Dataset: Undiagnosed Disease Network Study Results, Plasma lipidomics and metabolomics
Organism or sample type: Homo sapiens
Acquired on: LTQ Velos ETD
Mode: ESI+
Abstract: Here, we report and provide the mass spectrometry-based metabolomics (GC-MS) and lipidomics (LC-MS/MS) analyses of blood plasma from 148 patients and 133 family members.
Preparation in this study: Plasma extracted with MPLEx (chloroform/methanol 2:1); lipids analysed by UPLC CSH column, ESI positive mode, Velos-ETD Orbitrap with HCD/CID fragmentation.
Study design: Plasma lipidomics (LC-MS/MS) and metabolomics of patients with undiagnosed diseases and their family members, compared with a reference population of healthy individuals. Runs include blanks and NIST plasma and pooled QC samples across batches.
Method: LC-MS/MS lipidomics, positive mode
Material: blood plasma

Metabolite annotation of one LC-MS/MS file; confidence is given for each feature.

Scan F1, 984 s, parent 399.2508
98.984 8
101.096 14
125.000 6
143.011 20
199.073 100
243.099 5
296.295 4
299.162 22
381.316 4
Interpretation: [M+H]+ of C18H39O7P. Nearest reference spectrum Tri(butoxyethyl)phosphate, CCCCOCCOP(=O)(OCCOCCCC)OCCOCCCC; the fit is partial, so an isomer is as likely. Compound class: Organic phosphoric acids and derivatives.
Peak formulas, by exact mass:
- 98.984: H4O4P+
- 101.096: C6H13O+
- 125.000: C2H6O4P+
- 143.011: C2H8O5P+
- 199.073: C6H16O5P+
- 243.099: C8H20O6P+ loss of C10H20O
- 299.162: C12H28O6P+ loss of C6H12O

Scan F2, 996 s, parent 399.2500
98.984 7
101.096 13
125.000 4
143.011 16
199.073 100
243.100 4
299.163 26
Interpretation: [M+H]+ of C18H39O7P. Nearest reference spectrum Tri(butoxyethyl)phosphate, CCCCOCCOP(=O)(OCCOCCCC)OCCOCCCC; the fit is partial, so an isomer is as likely.
Peak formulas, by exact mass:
- 98.984: H4O4P+
- 101.096: C6H13O+
- 125.000: C2H6O4P+
- 143.011: C2H8O5P+
- 199.073: C6H16O5P+
- 243.100: C8H20O6P+ loss of C10H20O
- 299.163: C12H28O6P+ loss of C6H12O

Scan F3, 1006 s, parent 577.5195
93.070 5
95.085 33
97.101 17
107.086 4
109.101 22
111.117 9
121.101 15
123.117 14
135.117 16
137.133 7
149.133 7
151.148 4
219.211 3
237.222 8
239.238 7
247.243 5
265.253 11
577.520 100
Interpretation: Composition C37H69O4+; not identified further. Class: Glycerolipids. Estimated probability 1.00.
Peak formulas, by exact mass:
- 93.070: C7H9+
- 95.085: C7H11+
- 97.101: C7H13+
- 107.086: C8H11+
- 109.101: C8H13+
- 111.117: C8H15+
- 121.101: C9H13+
- 123.117: C9H15+
- 135.117: C10H15+
- 137.133: C10H17+
- 149.133: C11H17+
- 151.148: C11H19+
- 219.211: C16H27+
- 237.222: C16H29O+
- 239.238: C16H31O+
- 247.243: C18H31+
- 265.253: C18H33O+
- 577.520: precursor

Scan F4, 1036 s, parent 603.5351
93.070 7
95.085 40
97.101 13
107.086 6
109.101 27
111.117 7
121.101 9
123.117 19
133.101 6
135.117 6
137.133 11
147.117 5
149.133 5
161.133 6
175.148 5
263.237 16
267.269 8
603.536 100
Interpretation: C39H71O4+; most likely C39H72O5 as [M+H-H2O]+. No structure assigned. Class: Glycerolipids. Estimated probability 0.92.
Peak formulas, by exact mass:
- 93.070: C7H9+
- 95.085: C7H11+
- 97.101: C7H13+
- 107.086: C8H11+
- 109.101: C8H13+
- 111.117: C8H15+
- 121.101: C9H13+
- 123.117: C9H15+
- 133.101: C10H13+
- 135.117: C10H15+
- 137.133: C10H17+
- 147.117: C11H15+
- 149.133: C11H17+
- 161.133: C12H17+
- 175.148: C13H19+
- 263.237: C18H31O+
- 267.269: C18H35O+
- 603.536: precursor

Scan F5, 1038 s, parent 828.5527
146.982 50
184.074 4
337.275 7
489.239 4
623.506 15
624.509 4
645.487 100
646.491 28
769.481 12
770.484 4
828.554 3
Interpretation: C46H80NNaO8P+; most likely C46H80NO8P as [M+Na]+. No structure assigned. Estimated probability 0.98.
Peak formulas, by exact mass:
- 146.982: C2H5NaO4P+
- 337.275: C21H37O3+
- 623.506: C41H67O4+
- 769.481: C43H71NaO8P+ loss of C3H9N
- 828.554: precursor

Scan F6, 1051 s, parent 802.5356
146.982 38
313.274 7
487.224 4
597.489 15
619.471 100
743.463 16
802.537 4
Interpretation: C44H78NNaO8P+; most likely C44H78NO8P as [M+Na]+. No structure assigned. Class: Glycerophospholipids. Estimated probability 0.99.
Peak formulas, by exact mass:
- 146.982: C2H5NaO4P+
- 313.274: C19H37O3+
- 487.224: C25H37NaO6P+
- 743.463: C41H69NaO8P+ loss of C3H9N
- 802.537: precursor

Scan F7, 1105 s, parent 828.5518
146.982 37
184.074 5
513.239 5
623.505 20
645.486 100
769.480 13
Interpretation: C46H80NNaO8P+; most likely C46H80NO8P as [M+Na]+. No structure assigned. Class: Glycerophospholipids. Estimated probability 0.98.
Peak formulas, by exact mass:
- 146.982: C2H5NaO4P+
- 513.239: C27H39NaO6P+
- 769.480: C43H71NaO8P+ loss of C3H9N

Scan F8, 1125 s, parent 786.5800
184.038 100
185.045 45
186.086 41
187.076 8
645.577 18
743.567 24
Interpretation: Unknown.

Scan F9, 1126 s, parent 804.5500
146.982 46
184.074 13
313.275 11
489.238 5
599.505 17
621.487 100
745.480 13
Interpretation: C44H80NNaO8P+; most likely C44H80NO8P as [M+Na]+. No structure assigned. Class: Glycerophospholipids. Estimated probability 0.95.
Peak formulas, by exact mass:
- 146.982: C2H5NaO4P+
- 313.275: C19H37O3+
- 489.238: C25H39NaO6P+
- 599.505: C39H67O4+
- 745.480: C41H71NaO8P+ loss of C3H9N

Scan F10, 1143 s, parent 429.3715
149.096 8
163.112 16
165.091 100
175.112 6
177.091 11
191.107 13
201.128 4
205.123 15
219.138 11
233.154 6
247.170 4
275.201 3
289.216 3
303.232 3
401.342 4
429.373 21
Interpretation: Composition C29H49O2+; not identified further. Class: Prenol lipids. Estimated probability 0.99.
Peak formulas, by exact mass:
- 149.096: C10H13O+
- 163.112: C11H15O+
- 165.091: C10H13O2+
- 175.112: C12H15O+
- 177.091: C11H13O2+
- 191.107: C12H15O2+
- 201.128: C14H17O+
- 205.123: C13H17O2+
- 219.138: C14H19O2+
- 233.154: C15H21O2+ loss of C14H28
- 429.373: precursor

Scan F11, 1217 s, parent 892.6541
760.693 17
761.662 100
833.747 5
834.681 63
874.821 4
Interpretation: Unassigned.

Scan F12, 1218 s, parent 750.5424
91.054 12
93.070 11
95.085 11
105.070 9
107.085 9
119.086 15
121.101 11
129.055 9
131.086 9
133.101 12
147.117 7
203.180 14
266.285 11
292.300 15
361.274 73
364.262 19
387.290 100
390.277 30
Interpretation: Composition C43H77NO7P+; not identified further. Class: Glycerophospholipids. Estimated probability 1.00.
Peak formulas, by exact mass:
- 91.054: C7H7+
- 93.070: C7H9+
- 95.085: C7H11+
- 105.070: C8H9+
- 107.085: C8H11+
- 119.086: C9H11+
- 121.101: C9H13+
- 129.055: C6H9O3+
- 131.086: C10H11+
- 133.101: C10H13+
- 147.117: C11H15+
- 203.180: C15H23+
- 266.285: C18H36N+
- 292.300: C20H38N+
- 361.274: C23H37O3+
- 364.262: C18H39NO4P+
- 387.290: C25H39O3+
- 390.277: C20H41NO4P+

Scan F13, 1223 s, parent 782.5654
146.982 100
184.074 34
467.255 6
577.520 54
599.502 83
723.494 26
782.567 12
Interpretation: [M+Na]+ of PC 34:1, C42H82NO8P. Estimated probability 0.97.
Peak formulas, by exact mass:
- 146.982: C2H5NaO4P+
- 467.255: C23H41NaO6P+
- 723.494: C39H73NaO8P+ loss of C3H9N
- 782.567: precursor

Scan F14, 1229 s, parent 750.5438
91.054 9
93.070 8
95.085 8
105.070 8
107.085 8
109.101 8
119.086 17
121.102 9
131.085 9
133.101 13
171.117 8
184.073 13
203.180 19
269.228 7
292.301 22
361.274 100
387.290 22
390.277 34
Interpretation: Composition C43H77NO7P+; not identified further. Class: Glycerophospholipids. Estimated probability 1.00.
Peak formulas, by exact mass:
- 91.054: C7H7+
- 93.070: C7H9+
- 95.085: C7H11+
- 105.070: C8H9+
- 107.085: C8H11+
- 109.101: C8H13+
- 119.086: C9H11+
- 121.102: C9H13+
- 131.085: C10H11+
- 133.101: C10H13+
- 171.117: C13H15+
- 184.073: C5H15NO4P+
- 203.180: C15H23+
- 292.301: C20H38N+
- 361.274: C23H37O3+
- 387.290: C25H39O3+
- 390.277: C20H41NO4P+

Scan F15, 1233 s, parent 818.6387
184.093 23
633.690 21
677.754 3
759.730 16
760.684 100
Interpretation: Unassigned.

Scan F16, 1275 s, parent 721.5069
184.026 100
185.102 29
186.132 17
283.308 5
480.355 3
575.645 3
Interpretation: Unassigned.

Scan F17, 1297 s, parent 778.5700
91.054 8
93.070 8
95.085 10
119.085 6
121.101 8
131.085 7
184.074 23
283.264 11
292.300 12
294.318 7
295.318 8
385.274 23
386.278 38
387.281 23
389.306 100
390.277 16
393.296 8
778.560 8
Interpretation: Composition C45H81NO7P+; not identified further. Class: Glycerophospholipids. Estimated probability 0.96.
Peak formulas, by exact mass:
- 91.054: C7H7+
- 93.070: C7H9+
- 95.085: C7H11+
- 119.085: C9H11+
- 121.101: C9H13+
- 131.085: C10H11+
- 184.074: C5H15NO4P+
- 283.264: C18H35O2+
- 292.300: C20H38N+
- 385.274: C25H37O3+
- 389.306: C25H41O3+
- 390.277: C20H41NO4P+

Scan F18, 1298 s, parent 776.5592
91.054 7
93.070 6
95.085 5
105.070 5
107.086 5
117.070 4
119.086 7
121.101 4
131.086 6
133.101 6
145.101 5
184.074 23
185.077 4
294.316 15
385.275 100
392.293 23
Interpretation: Composition C45H79NO7P+; not identified further. Estimated probability 1.00.
Peak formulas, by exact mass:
- 91.054: C7H7+
- 93.070: C7H9+
- 95.085: C7H11+
- 105.070: C8H9+
- 107.086: C8H11+
- 117.070: C9H9+
- 119.086: C9H11+
- 121.101: C9H13+
- 131.086: C10H11+
- 133.101: C10H13+
- 145.101: C11H13+
- 184.074: C5H15NO4P+
- 294.316: C20H40N+
- 385.275: C25H37O3+

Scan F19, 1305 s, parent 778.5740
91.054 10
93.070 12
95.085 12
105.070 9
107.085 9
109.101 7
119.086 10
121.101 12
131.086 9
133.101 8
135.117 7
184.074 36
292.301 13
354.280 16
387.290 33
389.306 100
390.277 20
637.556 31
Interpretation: Composition C45H81NO7P+; not identified further. Class: Glycerophospholipids. Estimated probability 1.00.
Peak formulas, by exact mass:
- 91.054: C7H7+
- 93.070: C7H9+
- 95.085: C7H11+
- 105.070: C8H9+
- 107.085: C8H11+
- 109.101: C8H13+
- 119.086: C9H11+
- 121.101: C9H13+
- 131.086: C10H11+
- 133.101: C10H13+
- 135.117: C10H15+
- 184.074: C5H15NO4P+
- 292.301: C20H38N+
- 354.280: C24H36NO+
- 387.290: C25H39O3+
- 389.306: C25H41O3+
- 390.277: C20H41NO4P+
- 637.556: C43H73O3+ loss of C2H8NO4P

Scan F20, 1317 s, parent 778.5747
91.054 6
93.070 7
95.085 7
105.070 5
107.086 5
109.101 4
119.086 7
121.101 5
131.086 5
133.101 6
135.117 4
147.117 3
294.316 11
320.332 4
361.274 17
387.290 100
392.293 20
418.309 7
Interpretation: Composition C45H81NO7P+; not identified further. Class: Glycerophospholipids. Estimated probability 1.00.
Peak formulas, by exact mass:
- 91.054: C7H7+
- 93.070: C7H9+
- 95.085: C7H11+
- 105.070: C8H9+
- 107.086: C8H11+
- 119.086: C9H11+
- 121.101: C9H13+
- 131.086: C10H11+
- 133.101: C10H13+
- 294.316: C20H40N+
- 361.274: C23H37O3+
- 387.290: C25H39O3+

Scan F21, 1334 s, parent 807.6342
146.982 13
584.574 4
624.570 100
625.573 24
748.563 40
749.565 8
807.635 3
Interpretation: [M+Na]+ of SM 40:2;O2, C45H89N2O6P. Estimated probability 0.94.
Peak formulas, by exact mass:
- 146.982: C2H5NaO4P+
- 748.563: C42H80NNaO6P+ loss of C3H9N
- 807.635: precursor

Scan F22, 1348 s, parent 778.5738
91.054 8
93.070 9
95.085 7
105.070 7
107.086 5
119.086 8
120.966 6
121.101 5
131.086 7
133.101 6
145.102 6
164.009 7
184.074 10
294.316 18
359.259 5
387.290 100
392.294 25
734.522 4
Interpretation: Composition C45H81NO7P+; not identified further. Class: Glycerophospholipids. Estimated probability 1.00.
Peak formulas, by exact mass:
- 91.054: C7H7+
- 93.070: C7H9+
- 95.085: C7H11+
- 105.070: C8H9+
- 107.086: C8H11+
- 119.086: C9H11+
- 121.101: C9H13+
- 131.086: C10H11+
- 133.101: C10H13+
- 145.102: C11H13+
- 184.074: C5H15NO4P+
- 294.316: C20H40N+
- 359.259: C23H35O3+
- 387.290: C25H39O3+

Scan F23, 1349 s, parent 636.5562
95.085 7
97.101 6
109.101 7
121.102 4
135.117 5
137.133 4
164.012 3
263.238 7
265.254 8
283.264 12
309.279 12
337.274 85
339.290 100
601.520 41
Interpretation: diacylglycerol; DG 18:1_18:2; C39H70O5; [M+NH4]+.
Peak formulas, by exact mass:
- 95.085: C7H11+
- 97.101: C7H13+
- 109.101: C8H13+
- 121.102: C9H13+
- 135.117: C10H15+
- 137.133: C10H17+
- 263.238: C18H31O+
- 283.264: C18H35O2+
- 309.279: C20H37O2+
- 337.274: C21H37O3+
- 339.290: C21H39O3+
- 601.520: C39H69O4+ loss of H2O + NH3

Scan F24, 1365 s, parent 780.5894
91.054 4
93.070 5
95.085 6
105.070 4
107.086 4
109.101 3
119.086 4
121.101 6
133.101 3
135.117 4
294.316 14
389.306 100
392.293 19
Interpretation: Composition C45H83NO7P+; not identified further. Estimated probability 1.00.
Peak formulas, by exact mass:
- 93.070: C7H9+
- 95.085: C7H11+
- 107.086: C8H11+
- 119.086: C9H11+
- 121.101: C9H13+
- 294.316: C20H40N+
- 389.306: C25H41O3+
- 392.293: C20H43NO4P+

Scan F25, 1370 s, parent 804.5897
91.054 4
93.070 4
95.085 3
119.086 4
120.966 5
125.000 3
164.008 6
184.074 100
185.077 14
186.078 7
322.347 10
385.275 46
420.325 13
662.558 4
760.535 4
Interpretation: Composition C47H83NO7P+; not identified further. Class: Glycerophospholipids. Estimated probability 1.00.
Peak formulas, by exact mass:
- 91.054: C7H7+
- 93.070: C7H9+
- 119.086: C9H11+
- 184.074: C5H15NO4P+
- 322.347: C22H44N+
- 385.275: C25H37O3+

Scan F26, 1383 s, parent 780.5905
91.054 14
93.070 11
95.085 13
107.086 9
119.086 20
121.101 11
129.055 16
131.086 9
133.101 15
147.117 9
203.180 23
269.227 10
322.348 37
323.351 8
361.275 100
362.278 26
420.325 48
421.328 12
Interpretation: Composition C45H83NO7P+; not identified further. Estimated probability 1.00.
Peak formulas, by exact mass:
- 91.054: C7H7+
- 93.070: C7H9+
- 95.085: C7H11+
- 107.086: C8H11+
- 119.086: C9H11+
- 121.101: C9H13+
- 129.055: C6H9O3+
- 131.086: C10H11+
- 133.101: C10H13+
- 147.117: C11H15+
- 203.180: C15H23+
- 269.227: C20H29+
- 322.348: C22H44N+
- 361.275: C23H37O3+

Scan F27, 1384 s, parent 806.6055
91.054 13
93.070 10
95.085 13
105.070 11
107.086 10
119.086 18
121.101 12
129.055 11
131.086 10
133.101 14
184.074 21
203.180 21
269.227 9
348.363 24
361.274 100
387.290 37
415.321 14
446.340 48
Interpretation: Composition C47H85NO7P+; not identified further. Class: Glycerophospholipids. Estimated probability 0.97.
Peak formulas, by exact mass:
- 91.054: C7H7+
- 93.070: C7H9+
- 95.085: C7H11+
- 105.070: C8H9+
- 107.086: C8H11+
- 119.086: C9H11+
- 121.101: C9H13+
- 129.055: C6H9O3+
- 131.086: C10H11+
- 133.101: C10H13+
- 184.074: C5H15NO4P+
- 203.180: C15H23+
- 269.227: C20H29+
- 348.363: C24H46N+
- 361.274: C23H37O3+
- 387.290: C25H39O3+
- 415.321: C27H43O3+
- 446.340: C24H49NO4P+

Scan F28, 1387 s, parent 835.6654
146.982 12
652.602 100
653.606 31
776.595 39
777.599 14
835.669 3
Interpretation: C47H93N2NaO6P+; most likely C47H93N2O6P as [M+Na]+. No structure assigned. Class: Sphingolipids. Estimated probability 0.95.
Peak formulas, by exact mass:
- 146.982: C2H5NaO4P+
- 776.595: C44H84NNaO6P+ loss of C3H9N
- 835.669: precursor

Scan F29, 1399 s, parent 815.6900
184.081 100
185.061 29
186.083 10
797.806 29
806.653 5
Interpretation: No annotation.
